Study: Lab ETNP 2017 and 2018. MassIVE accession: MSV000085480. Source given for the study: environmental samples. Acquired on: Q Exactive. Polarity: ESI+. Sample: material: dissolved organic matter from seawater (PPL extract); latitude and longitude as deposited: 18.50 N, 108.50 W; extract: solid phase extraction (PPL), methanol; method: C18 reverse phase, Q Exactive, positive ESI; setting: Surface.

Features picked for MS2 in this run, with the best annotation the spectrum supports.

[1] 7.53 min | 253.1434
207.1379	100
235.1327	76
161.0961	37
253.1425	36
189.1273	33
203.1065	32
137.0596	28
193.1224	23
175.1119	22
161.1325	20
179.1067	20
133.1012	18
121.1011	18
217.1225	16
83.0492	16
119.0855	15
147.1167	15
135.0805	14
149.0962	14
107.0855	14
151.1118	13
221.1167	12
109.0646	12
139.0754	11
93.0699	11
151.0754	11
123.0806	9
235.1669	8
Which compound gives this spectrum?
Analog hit: a known compound | CC(C(=O)O)=C1CCC2(C)CCC(=O)C(C)C2C1=O | [M+H]+ | delta -12.0000 | -C. That gives C14H20O4 ([M+H]+). The formula is firmer than the structure.
Assigned peaks: m/z 83.0492 C5H7O+; m/z 93.0699 C7H9+; m/z 107.0855 C8H11+; m/z 109.0646 C7H9O+; m/z 119.0855 C9H11+; m/z 123.0806 C8H11O+; m/z 135.0805 C9H11O+; m/z 139.0754 C8H11O2+; m/z 147.1167 C11H15+; m/z 149.0962 C10H13O+; m/z 151.0754 C9H11O2+; m/z 151.1118 C10H15O+; m/z 161.0961 C11H13O+ (loss of C3H8O3); m/z 161.1325 C12H17+ (loss of C2H4O4); m/z 175.1119 C12H15O+ (loss of C2H6O3); m/z 179.1067 C11H15O2+ (loss of C3H6O2); m/z 189.1273 C13H17O+ (loss of CH2O2 + H2O); m/z 193.1224 C12H17O2+ (loss of C2H4O2); m/z 207.1379 C13H19O2+ (loss of CH2O2); m/z 217.1225 C14H17O2+ (loss of 2 H2O); m/z 235.1327 C14H19O3+ (loss of H2O); m/z 253.1425 C14H21O4+ (precursor)

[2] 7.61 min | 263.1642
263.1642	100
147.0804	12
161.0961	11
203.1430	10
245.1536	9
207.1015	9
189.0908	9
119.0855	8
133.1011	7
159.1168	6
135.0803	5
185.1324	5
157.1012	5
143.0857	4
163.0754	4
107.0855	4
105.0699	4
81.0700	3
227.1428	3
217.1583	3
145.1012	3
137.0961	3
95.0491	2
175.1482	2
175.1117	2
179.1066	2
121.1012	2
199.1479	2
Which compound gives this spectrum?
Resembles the [M+H-H2O]+ spectrum of artemisinin (CC1CCC2C(C)C(=O)OC3OC4(C)CCC1C32OO4, m/z 265.1434); the precursor differs by +CH2 -O. Ion formula C16H23O3+. The scaffold is a hypothesis.
Assigned peaks: m/z 81.0700 C6H9+; m/z 95.0491 C6H7O+; m/z 105.0699 C8H9+; m/z 107.0855 C8H11+; m/z 119.0855 C9H11+; m/z 135.0803 C9H11O+; m/z 143.0857 C11H11+; m/z 147.0804 C10H11O+; m/z 157.1012 C12H13+; m/z 159.1168 C12H15+; m/z 161.0961 C11H13O+; m/z 175.1117 C12H15O+ (loss of C4H8O2); m/z 175.1482 C13H19+ (loss of C3H4O3); m/z 179.1066 C11H15O2+ (loss of C5H8O); m/z 185.1324 C14H17+ (loss of C2H6O3); m/z 189.0908 C12H13O2+ (loss of C4H10O); m/z 199.1479 C15H19+ (loss of CH2O2 + H2O); m/z 203.1430 C14H19O+ (loss of C2H4O2); m/z 207.1015 C12H15O3+ (loss of C4H8); m/z 217.1583 C15H21O+ (loss of CH2O2); m/z 227.1428 C16H19O+ (loss of 2 H2O); m/z 245.1536 C16H21O2+ (loss of H2O); m/z 263.1642 C16H23O3+ (precursor)

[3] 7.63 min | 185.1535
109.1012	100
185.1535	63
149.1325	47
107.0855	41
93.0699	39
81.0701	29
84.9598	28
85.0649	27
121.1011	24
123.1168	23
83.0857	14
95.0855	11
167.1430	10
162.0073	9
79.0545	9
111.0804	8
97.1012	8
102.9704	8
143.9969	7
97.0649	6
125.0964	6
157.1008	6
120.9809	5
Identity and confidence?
Likely formula C11H20O2 ([M+H]+, ion C11H21O2+). Confidence 0.91.
Assigned peaks: m/z 79.0545 C6H7+; m/z 81.0701 C6H9+; m/z 83.0857 C6H11+; m/z 85.0649 C5H9O+; m/z 93.0699 C7H9+ (loss of C4H12O2); m/z 95.0855 C7H11+ (loss of C4H10O2); m/z 97.0649 C6H9O+ (loss of C5H12O); m/z 97.1012 C7H13+ (loss of C4H8O2); m/z 107.0855 C8H11+ (loss of C3H10O2); m/z 109.1012 C8H13+ (loss of C3H8O2); m/z 111.0804 C7H11O+ (loss of C4H10O); m/z 123.1168 C9H15+ (loss of C2H6O2); m/z 125.0964 C8H13O+ (loss of C3H8O); m/z 149.1325 C11H17+ (loss of 2 H2O); m/z 167.1430 C11H19O+ (loss of H2O); m/z 185.1535 C11H21O2+ (precursor)

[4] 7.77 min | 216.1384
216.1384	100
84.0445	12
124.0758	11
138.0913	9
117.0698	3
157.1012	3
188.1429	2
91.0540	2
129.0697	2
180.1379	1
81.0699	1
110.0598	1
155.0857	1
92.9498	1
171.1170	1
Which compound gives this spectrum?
Likely formula C14H17NO ([M+H]+, ion C14H18NO+). Confidence 0.87.
Assigned peaks: m/z 81.0699 C6H9+; m/z 84.0445 C4H6NO+; m/z 91.0540 C7H7+; m/z 110.0598 C6H8NO+; m/z 117.0698 C9H9+ (loss of C5H9NO); m/z 124.0758 C7H10NO+ (loss of C7H8); m/z 129.0697 C10H9+ (loss of C4H9NO); m/z 138.0913 C8H12NO+ (loss of C6H6); m/z 155.0857 C12H11+ (loss of C2H7NO); m/z 157.1012 C12H13+ (loss of C2H5NO); m/z 171.1170 C13H15+ (loss of CH3NO); m/z 188.1429 C13H18N+ (loss of CO); m/z 216.1384 C14H18NO+ (precursor)
Candidates for C14H17NO [M+H]+, with the chance of each: 45% 5-benzyl-1,2,5,6,7,8-hexahydropyrrolizin-3-one, O=C1CCC2CCC(Cc3ccccc3)N12; 55% none of these

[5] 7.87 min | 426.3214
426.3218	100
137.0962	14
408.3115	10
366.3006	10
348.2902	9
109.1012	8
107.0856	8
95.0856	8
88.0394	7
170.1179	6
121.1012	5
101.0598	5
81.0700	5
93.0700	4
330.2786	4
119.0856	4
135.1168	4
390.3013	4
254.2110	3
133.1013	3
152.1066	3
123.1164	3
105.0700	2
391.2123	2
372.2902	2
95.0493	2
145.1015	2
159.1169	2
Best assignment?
The ion is C24H44NO5+. Confidence 0.99.
Assigned peaks: m/z 81.0700 C6H9+; m/z 88.0394 C3H6NO2+; m/z 93.0700 C7H9+; m/z 95.0493 C6H7O+; m/z 95.0856 C7H11+; m/z 101.0598 C5H9O2+; m/z 105.0700 C8H9+; m/z 107.0856 C8H11+; m/z 109.1012 C8H13+; m/z 119.0856 C9H11+; m/z 123.1164 C9H15+; m/z 135.1168 C10H15+; m/z 137.0962 C9H13O+; m/z 152.1066 C9H14NO+; m/z 159.1169 C12H15+; m/z 170.1179 C9H16NO2+; m/z 254.2110 C15H28NO2+; m/z 330.2786 C22H36NO+ (loss of C2H8O4); m/z 348.2902 C22H38NO2+ (loss of C2H6O3); m/z 366.3006 C22H40NO3+ (loss of C2H4O2); m/z 372.2902 C24H38NO2+ (loss of 3 H2O); m/z 390.3013 C24H40NO3+ (loss of 2 H2O); m/z 408.3115 C24H42NO4+ (loss of H2O); m/z 426.3218 C24H44NO5+ (precursor)

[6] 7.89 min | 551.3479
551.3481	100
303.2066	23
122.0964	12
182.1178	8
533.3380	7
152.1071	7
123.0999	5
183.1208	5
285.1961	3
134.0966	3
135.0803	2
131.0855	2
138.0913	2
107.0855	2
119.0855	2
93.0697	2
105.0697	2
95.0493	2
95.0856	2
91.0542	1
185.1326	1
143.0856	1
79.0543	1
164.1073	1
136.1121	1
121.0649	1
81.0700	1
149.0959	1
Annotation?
Ion formula probably C33H47N2O5+. Confidence 0.80.
Assigned peaks: m/z 79.0543 C6H7+; m/z 81.0700 C6H9+; m/z 91.0542 C7H7+; m/z 93.0697 C7H9+; m/z 95.0493 C6H7O+; m/z 95.0856 C7H11+; m/z 105.0697 C8H9+; m/z 107.0855 C8H11+; m/z 119.0855 C9H11+; m/z 121.0649 C8H9O+; m/z 122.0964 C8H12N+; m/z 131.0855 C10H11+; m/z 134.0966 C9H12N+; m/z 135.0803 C9H11O+; m/z 136.1121 C9H14N+; m/z 138.0913 C8H12NO+; m/z 143.0856 C11H11+; m/z 149.0959 C10H13O+; m/z 152.1071 C9H14NO+; m/z 164.1073 C10H14NO+; m/z 182.1178 C10H16NO2+; m/z 185.1326 C14H17+; m/z 285.1961 C18H25N2O+; m/z 303.2066 C18H27N2O2+; m/z 533.3380 C33H45N2O4+ (loss of H2O); m/z 551.3481 C33H47N2O5+ (precursor)

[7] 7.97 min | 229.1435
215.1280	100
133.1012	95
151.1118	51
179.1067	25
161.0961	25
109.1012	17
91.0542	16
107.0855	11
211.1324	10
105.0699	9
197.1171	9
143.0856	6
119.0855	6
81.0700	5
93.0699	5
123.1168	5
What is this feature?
Likely formula C12H20O4 ([M+H]+, ion C12H21O4+). Confidence 0.99.
Assigned peaks: m/z 81.0700 C6H9+; m/z 91.0542 C7H7+; m/z 93.0699 C7H9+; m/z 105.0699 C8H9+; m/z 107.0855 C8H11+; m/z 109.1012 C8H13+; m/z 119.0855 C9H11+; m/z 123.1168 C9H15+; m/z 143.0856 C11H11+ (loss of CH10O4); m/z 151.1118 C10H15O+ (loss of C2H6O3); m/z 161.0961 C11H13O+ (loss of CH8O3); m/z 179.1067 C11H15O2+ (loss of CH6O2); m/z 197.1171 C11H17O3+ (loss of CH4O); m/z 211.1324 C12H19O3+ (loss of H2O); m/z 215.1280 C11H19O4+ (loss of CH2)

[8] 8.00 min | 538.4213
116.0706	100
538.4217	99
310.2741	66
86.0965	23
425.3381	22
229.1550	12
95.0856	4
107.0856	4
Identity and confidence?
Likely formula C30H55N3O5 ([M+H]+, ion C30H56N3O5+). Confidence 0.98.
Assigned peaks: m/z 86.0965 C5H12N+; m/z 95.0856 C7H11+; m/z 107.0856 C8H11+; m/z 116.0706 C5H10NO2+; m/z 229.1550 C11H21N2O3+; m/z 310.2741 C19H36NO2+; m/z 425.3381 C24H45N2O4+; m/z 538.4217 C30H56N3O5+ (precursor)

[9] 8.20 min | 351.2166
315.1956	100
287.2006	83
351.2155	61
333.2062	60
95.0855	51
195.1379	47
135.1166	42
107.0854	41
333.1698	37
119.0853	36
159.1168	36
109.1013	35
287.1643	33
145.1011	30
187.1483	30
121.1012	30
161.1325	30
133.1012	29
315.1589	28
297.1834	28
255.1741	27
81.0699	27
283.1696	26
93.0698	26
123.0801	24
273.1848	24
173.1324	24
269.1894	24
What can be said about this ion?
The ion is C20H31O5+. Confidence 1.00.
Assigned peaks: m/z 81.0699 C6H9+; m/z 93.0698 C7H9+; m/z 95.0855 C7H11+; m/z 107.0854 C8H11+; m/z 109.1013 C8H13+; m/z 119.0853 C9H11+; m/z 123.0801 C8H11O+; m/z 135.1166 C10H15+; m/z 159.1168 C12H15+; m/z 161.1325 C12H17+; m/z 173.1324 C13H17+; m/z 187.1483 C14H19+; m/z 195.1379 C12H19O2+; m/z 255.1741 C18H23O+ (loss of C2H8O4); m/z 269.1894 C19H25O+ (loss of CH6O4); m/z 273.1848 C18H25O2+ (loss of C2H6O3); m/z 283.1696 C19H23O2+ (loss of CH8O3); m/z 287.1643 C18H23O3+ (loss of C2H8O2); m/z 287.2006 C19H27O2+ (loss of CH2O2 + H2O); m/z 315.1956 C20H27O3+ (loss of 2 H2O); m/z 333.2062 C20H29O4+ (loss of H2O); m/z 351.2155 C20H31O5+ (precursor)

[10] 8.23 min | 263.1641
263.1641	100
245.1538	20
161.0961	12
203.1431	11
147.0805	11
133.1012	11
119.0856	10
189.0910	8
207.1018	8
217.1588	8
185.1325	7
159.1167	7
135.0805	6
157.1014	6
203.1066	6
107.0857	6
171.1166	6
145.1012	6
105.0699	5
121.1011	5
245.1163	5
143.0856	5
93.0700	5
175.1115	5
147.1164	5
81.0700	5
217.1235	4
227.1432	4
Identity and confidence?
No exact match. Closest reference: artemisinin, CC1CCC2C(C)C(=O)OC3OC4(C)CCC1C32OO4 ([M+H-H2O]+ 265.1434), shifted by -1.9793 (+CH2 -O). That gives C16H23O3+. The link is tentative.
Assigned peaks: m/z 81.0700 C6H9+; m/z 93.0700 C7H9+; m/z 105.0699 C8H9+; m/z 107.0857 C8H11+; m/z 119.0856 C9H11+; m/z 135.0805 C9H11O+; m/z 143.0856 C11H11+; m/z 147.0805 C10H11O+; m/z 147.1164 C11H15+; m/z 157.1014 C12H13+; m/z 159.1167 C12H15+; m/z 161.0961 C11H13O+; m/z 171.1166 C13H15+ (loss of C3H8O3); m/z 175.1115 C12H15O+ (loss of C4H8O2); m/z 185.1325 C14H17+ (loss of C2H6O3); m/z 189.0910 C12H13O2+ (loss of C4H10O); m/z 203.1431 C14H19O+ (loss of C2H4O2); m/z 207.1018 C12H15O3+ (loss of C4H8); m/z 217.1588 C15H21O+ (loss of CH2O2); m/z 227.1432 C16H19O+ (loss of 2 H2O); m/z 245.1538 C16H21O2+ (loss of H2O); m/z 263.1641 C16H23O3+ (precursor)

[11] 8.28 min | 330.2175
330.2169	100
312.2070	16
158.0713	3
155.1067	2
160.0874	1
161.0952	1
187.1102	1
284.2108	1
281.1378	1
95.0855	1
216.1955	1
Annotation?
The ion is C19H28N3O2+. Confidence 0.97.
Assigned peaks: m/z 95.0855 C7H11+; m/z 155.1067 C9H15O2+; m/z 158.0713 C9H8N3+; m/z 160.0874 C9H10N3+; m/z 312.2070 C19H26N3O+ (loss of H2O); m/z 330.2169 C19H28N3O2+ (precursor)
Candidates for C19H27N3O2 [M+H]+, with the chance of each: 32% 11-(quinazolin-4-ylamino)undecanoic acid, O=C(O)CCCCCCCCCCNc1ncnc2ccccc12; 68% none of these

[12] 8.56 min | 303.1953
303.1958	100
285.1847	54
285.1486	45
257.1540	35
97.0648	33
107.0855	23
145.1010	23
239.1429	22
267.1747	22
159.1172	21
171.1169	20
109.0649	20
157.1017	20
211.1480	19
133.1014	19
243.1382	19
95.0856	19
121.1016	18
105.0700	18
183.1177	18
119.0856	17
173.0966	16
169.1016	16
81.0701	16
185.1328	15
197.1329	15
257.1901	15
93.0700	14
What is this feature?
The ion is C19H27O3+. Confidence 1.00.
Assigned peaks: m/z 81.0701 C6H9+; m/z 93.0700 C7H9+; m/z 95.0856 C7H11+; m/z 97.0648 C6H9O+; m/z 105.0700 C8H9+; m/z 107.0855 C8H11+; m/z 109.0649 C7H9O+; m/z 119.0856 C9H11+; m/z 157.1017 C12H13+; m/z 159.1172 C12H15+; m/z 169.1016 C13H13+; m/z 171.1169 C13H15+; m/z 173.0966 C12H13O+; m/z 183.1177 C14H15+; m/z 185.1328 C14H17+; m/z 197.1329 C15H17+; m/z 211.1480 C16H19+ (loss of C3H8O3); m/z 239.1429 C17H19O+ (loss of C2H8O2); m/z 243.1382 C16H19O2+ (loss of C3H8O); m/z 257.1540 C17H21O2+ (loss of C2H6O); m/z 257.1901 C18H25O+ (loss of CH2O2); m/z 267.1747 C19H23O+ (loss of 2 H2O); m/z 285.1847 C19H25O2+ (loss of H2O); m/z 303.1958 C19H27O3+ (precursor)

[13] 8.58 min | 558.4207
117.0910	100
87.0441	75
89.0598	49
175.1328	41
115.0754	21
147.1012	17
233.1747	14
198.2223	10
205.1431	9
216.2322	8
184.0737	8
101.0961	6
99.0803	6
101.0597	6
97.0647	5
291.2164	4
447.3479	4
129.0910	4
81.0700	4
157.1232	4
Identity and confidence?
Likely formula C27H56O10 ([M+NH4]+, ion C27H60NO10+). Confidence 0.94.
Assigned peaks: m/z 81.0700 C6H9+; m/z 87.0441 C4H7O2+; m/z 89.0598 C4H9O2+; m/z 97.0647 C6H9O+; m/z 99.0803 C6H11O+; m/z 101.0597 C5H9O2+; m/z 101.0961 C6H13O+; m/z 115.0754 C6H11O2+; m/z 117.0910 C6H13O2+; m/z 129.0910 C7H13O2+; m/z 147.1012 C7H15O3+; m/z 157.1232 C9H17O2+; m/z 175.1328 C9H19O3+; m/z 198.2223 C13H28N+; m/z 205.1431 C10H21O4+; m/z 216.2322 C13H30NO+; m/z 233.1747 C12H25O4+; m/z 291.2164 C15H31O5+
Candidates for C27H56O10 [M+NH4]+, with the chance of each: 16% PPG (9), CC(O)COC(C)COC(C)COC(C)COC(C)COC(C)COC(C)COC(C)COC(C)CO; 84% none of these

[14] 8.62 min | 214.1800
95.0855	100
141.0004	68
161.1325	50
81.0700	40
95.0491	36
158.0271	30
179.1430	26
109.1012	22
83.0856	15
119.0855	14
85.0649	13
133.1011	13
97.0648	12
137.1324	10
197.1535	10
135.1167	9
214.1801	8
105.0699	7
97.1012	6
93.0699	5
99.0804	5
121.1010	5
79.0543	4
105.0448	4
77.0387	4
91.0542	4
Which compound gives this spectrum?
The ion is C12H24NO2+. Confidence 0.91.
Assigned peaks: m/z 77.0387 C6H5+; m/z 79.0543 C6H7+; m/z 81.0700 C6H9+; m/z 83.0856 C6H11+; m/z 85.0649 C5H9O+; m/z 91.0542 C7H7+; m/z 93.0699 C7H9+; m/z 95.0491 C6H7O+; m/z 95.0855 C7H11+; m/z 97.0648 C6H9O+; m/z 97.1012 C7H13+; m/z 99.0804 C6H11O+; m/z 105.0699 C8H9+; m/z 109.1012 C8H13+; m/z 119.0855 C9H11+ (loss of C3H13NO2); m/z 135.1167 C10H15+ (loss of C2H9NO2); m/z 137.1324 C10H17+ (loss of C2H7NO2); m/z 161.1325 C12H17+ (loss of 2 H2O + NH3); m/z 179.1430 C12H19O+ (loss of H2O + NH3); m/z 197.1535 C12H21O2+ (loss of NH3); m/z 214.1801 C12H24NO2+ (precursor)

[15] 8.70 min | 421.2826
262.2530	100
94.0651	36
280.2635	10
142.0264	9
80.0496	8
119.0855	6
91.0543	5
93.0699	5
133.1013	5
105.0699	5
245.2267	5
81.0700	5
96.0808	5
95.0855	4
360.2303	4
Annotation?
Likely formula C20H41N2O5P ([M+H]+, ion C20H42N2O5P+). Confidence 0.98.
Assigned peaks: m/z 80.0496 C5H6N+; m/z 81.0700 C6H9+; m/z 91.0543 C7H7+; m/z 93.0699 C7H9+; m/z 94.0651 C6H8N+; m/z 95.0855 C7H11+; m/z 96.0808 C6H10N+; m/z 105.0699 C8H9+; m/z 119.0855 C9H11+; m/z 142.0264 C2H9NO4P+; m/z 245.2267 C18H29+; m/z 262.2530 C18H32N+; m/z 280.2635 C18H34NO+; m/z 360.2303 C18H35NO4P+ (loss of C2H7NO)
Candidates for C20H41N2O5P [M+H]+, with the chance of each: 16% CCCCCCCCCC=CCCC=CC(O)C(N)COP(=O)(O)OCCN (in silico); 84% none of these

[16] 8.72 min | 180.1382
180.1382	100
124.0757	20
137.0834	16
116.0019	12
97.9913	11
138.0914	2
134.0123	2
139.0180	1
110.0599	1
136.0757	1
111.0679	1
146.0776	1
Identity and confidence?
The ion is C11H18NO+. Confidence 1.00.
Assigned peaks: m/z 110.0599 C6H8NO+ (loss of C5H10); m/z 124.0757 C7H10NO+ (loss of C4H8); m/z 136.0757 C8H10NO+ (loss of C3H8); m/z 137.0834 C8H11NO+•; m/z 138.0914 C8H12NO+ (loss of C3H6); m/z 180.1382 C11H18NO+ (precursor)

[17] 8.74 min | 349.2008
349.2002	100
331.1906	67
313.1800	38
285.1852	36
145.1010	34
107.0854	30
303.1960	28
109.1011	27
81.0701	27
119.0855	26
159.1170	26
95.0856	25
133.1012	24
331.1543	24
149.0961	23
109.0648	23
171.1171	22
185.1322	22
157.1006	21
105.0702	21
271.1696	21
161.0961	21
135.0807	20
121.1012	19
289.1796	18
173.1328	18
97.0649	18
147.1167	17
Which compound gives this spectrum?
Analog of 3,8,12,16-tetramethyl-7,18-dioxatricyclo[13.3.0.06,8]octadeca-2,11,15-trien-17-one (CC1=CCCC2(C)OC2CCC(C)=CC2OC(=O)C(C)=C2CC1); mass difference +31.9898, +O2. That gives C20H28O5 ([M+H]+). The formula is firmer than the structure.
Assigned peaks: m/z 81.0701 C6H9+; m/z 95.0856 C7H11+; m/z 105.0702 C8H9+; m/z 107.0854 C8H11+; m/z 109.1011 C8H13+; m/z 119.0855 C9H11+; m/z 135.0807 C9H11O+; m/z 147.1167 C11H15+; m/z 149.0961 C10H13O+; m/z 157.1006 C12H13+; m/z 159.1170 C12H15+; m/z 161.0961 C11H13O+; m/z 171.1171 C13H15+; m/z 173.1328 C13H17+; m/z 185.1322 C14H17+; m/z 285.1852 C19H25O2+ (loss of CH2O2 + H2O); m/z 289.1796 C18H25O3+ (loss of C2H4O2); m/z 303.1960 C19H27O3+ (loss of CH2O2); m/z 313.1800 C20H25O3+ (loss of 2 H2O); m/z 331.1906 C20H27O4+ (loss of H2O); m/z 349.2002 C20H29O5+ (precursor)

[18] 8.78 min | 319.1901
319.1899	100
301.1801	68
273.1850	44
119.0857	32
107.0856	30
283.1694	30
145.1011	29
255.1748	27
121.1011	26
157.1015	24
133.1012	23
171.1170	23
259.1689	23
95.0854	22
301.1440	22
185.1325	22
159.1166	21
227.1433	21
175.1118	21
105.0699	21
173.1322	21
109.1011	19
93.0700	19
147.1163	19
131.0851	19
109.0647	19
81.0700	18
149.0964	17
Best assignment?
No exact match. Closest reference: parthenolide, C=C1C(=O)OC2C1CCC(C)=CCCC1(C)OC21 ([M+H]+ 249.1485), shifted by +70.0419 (+C4H6O). So [M+H]+ of C19H26O4. The formula is firmer than the structure.
Assigned peaks: m/z 81.0700 C6H9+; m/z 93.0700 C7H9+; m/z 95.0854 C7H11+; m/z 105.0699 C8H9+; m/z 107.0856 C8H11+; m/z 109.0647 C7H9O+; m/z 109.1011 C8H13+; m/z 119.0857 C9H11+; m/z 131.0851 C10H11+; m/z 147.1163 C11H15+; m/z 149.0964 C10H13O+; m/z 157.1015 C12H13+; m/z 159.1166 C12H15+; m/z 171.1170 C13H15+; m/z 175.1118 C12H15O+; m/z 185.1325 C14H17+; m/z 227.1433 C16H19O+ (loss of C3H8O3); m/z 255.1748 C18H23O+ (loss of CH2O2 + H2O); m/z 259.1689 C17H23O2+ (loss of C2H4O2); m/z 273.1850 C18H25O2+ (loss of CH2O2); m/z 283.1694 C19H23O2+ (loss of 2 H2O); m/z 301.1801 C19H25O3+ (loss of H2O); m/z 319.1899 C19H27O4+ (precursor)

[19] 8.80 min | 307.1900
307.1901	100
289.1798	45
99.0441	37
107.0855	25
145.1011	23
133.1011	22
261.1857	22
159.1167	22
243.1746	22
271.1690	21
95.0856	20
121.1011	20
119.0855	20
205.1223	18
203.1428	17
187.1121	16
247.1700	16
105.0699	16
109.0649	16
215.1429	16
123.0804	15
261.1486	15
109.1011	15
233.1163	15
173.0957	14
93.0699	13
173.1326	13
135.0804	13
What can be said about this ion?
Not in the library, but it fragments like parthenolide (C=C1C(=O)OC2C1CCC(C)=CCCC1(C)OC21) offset by +58.0419 = +C3H6O. Formula C18H26O4, [M+H]+. The formula is firmer than the structure.
Assigned peaks: m/z 93.0699 C7H9+; m/z 95.0856 C7H11+; m/z 105.0699 C8H9+; m/z 107.0855 C8H11+; m/z 109.0649 C7H9O+; m/z 109.1011 C8H13+; m/z 119.0855 C9H11+; m/z 123.0804 C8H11O+; m/z 159.1167 C12H15+; m/z 173.0957 C12H13O+; m/z 187.1121 C13H15O+; m/z 203.1428 C14H19O+; m/z 205.1223 C13H17O2+; m/z 215.1429 C15H19O+ (loss of C3H8O3); m/z 233.1163 C14H17O3+ (loss of C4H10O); m/z 243.1746 C17H23O+ (loss of CH2O2 + H2O); m/z 247.1700 C16H23O2+ (loss of C2H4O2); m/z 261.1486 C16H21O3+ (loss of C2H6O); m/z 261.1857 C17H25O2+ (loss of CH2O2); m/z 271.1690 C18H23O2+ (loss of 2 H2O); m/z 289.1798 C18H25O3+ (loss of H2O); m/z 307.1901 C18H27O4+ (precursor)

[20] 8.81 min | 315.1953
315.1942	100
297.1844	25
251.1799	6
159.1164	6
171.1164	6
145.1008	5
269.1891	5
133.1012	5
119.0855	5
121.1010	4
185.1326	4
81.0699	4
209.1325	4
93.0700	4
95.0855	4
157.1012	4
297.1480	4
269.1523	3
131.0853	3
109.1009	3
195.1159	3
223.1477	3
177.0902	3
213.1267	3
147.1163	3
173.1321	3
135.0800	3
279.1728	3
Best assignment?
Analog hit: 3,8,12,16-tetramethyl-7,18-dioxatricyclo[13.3.0.06,8]octadeca-2,11,15-trien-17-one | CC1=CCCC2(C)OC2CCC(C)=CC2OC(=O)C(C)=C2CC1 | [M+H]+ | delta -2.0157 | -H2. Ion C20H27O3+, neutral C20H26O3. The formula is firmer than the structure.
Assigned peaks: m/z 81.0699 C6H9+; m/z 93.0700 C7H9+; m/z 95.0855 C7H11+; m/z 109.1009 C8H13+; m/z 119.0855 C9H11+; m/z 131.0853 C10H11+; m/z 135.0800 C9H11O+; m/z 147.1163 C11H15+; m/z 157.1012 C12H13+; m/z 159.1164 C12H15+; m/z 171.1164 C13H15+; m/z 173.1321 C13H17+; m/z 177.0902 C11H13O2+; m/z 185.1326 C14H17+; m/z 195.1159 C15H15+; m/z 209.1325 C16H17+; m/z 223.1477 C17H19+ (loss of C3H8O3); m/z 251.1799 C19H23+ (loss of CH2O2 + H2O); m/z 269.1891 C19H25O+ (loss of CH2O2); m/z 297.1844 C20H25O2+ (loss of H2O); m/z 315.1942 C20H27O3+ (precursor)

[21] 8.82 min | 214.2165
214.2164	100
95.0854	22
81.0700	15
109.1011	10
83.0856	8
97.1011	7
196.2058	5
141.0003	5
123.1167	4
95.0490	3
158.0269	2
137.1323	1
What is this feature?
Likely formula C13H27NO ([M+H]+, ion C13H28NO+). Confidence 0.98.
Assigned peaks: m/z 81.0700 C6H9+; m/z 83.0856 C6H11+; m/z 95.0854 C7H11+; m/z 97.1011 C7H13+; m/z 109.1011 C8H13+; m/z 137.1323 C10H17+ (loss of C3H11NO); m/z 196.2058 C13H26N+ (loss of H2O); m/z 214.2164 C13H28NO+ (precursor)
Candidates for C13H27NO [M+H]+, with the chance of each: 23% 2-aminotridec-4-en-1-ol, CCCCCCCCC=CCC(N)CO; 13% 13-aminotridecan-2-one, CC(=O)CCCCCCCCCCCN; 8% 11-(oxiran-2-yl)undecan-1-amine, NCCCCCCCCCCCC1CO1; 56% none of these

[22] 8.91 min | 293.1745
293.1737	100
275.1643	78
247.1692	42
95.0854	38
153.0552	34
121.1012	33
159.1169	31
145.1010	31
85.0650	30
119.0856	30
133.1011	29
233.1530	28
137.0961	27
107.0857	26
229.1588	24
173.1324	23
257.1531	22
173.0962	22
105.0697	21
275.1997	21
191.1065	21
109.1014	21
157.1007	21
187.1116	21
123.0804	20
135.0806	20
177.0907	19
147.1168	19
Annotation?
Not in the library, but it fragments like parthenolide (C=C1C(=O)OC2C1CCC(C)=CCCC1(C)OC21) offset by +44.0262 = +C2H4O. Likely C17H24O4, observed as [M+H]+. The link is tentative.
Assigned peaks: m/z 95.0854 C7H11+; m/z 105.0697 C8H9+; m/z 107.0857 C8H11+; m/z 109.1014 C8H13+; m/z 119.0856 C9H11+; m/z 123.0804 C8H11O+; m/z 135.0806 C9H11O+; m/z 137.0961 C9H13O+; m/z 147.1168 C11H15+; m/z 157.1007 C12H13+; m/z 159.1169 C12H15+; m/z 173.0962 C12H13O+; m/z 177.0907 C11H13O2+; m/z 187.1116 C13H15O+; m/z 191.1065 C12H15O2+; m/z 229.1588 C16H21O+ (loss of CH2O2 + H2O); m/z 233.1530 C15H21O2+ (loss of C2H4O2); m/z 247.1692 C16H23O2+ (loss of CH2O2); m/z 257.1531 C17H21O2+ (loss of 2 H2O); m/z 275.1643 C17H23O3+ (loss of H2O); m/z 293.1737 C17H25O4+ (precursor)
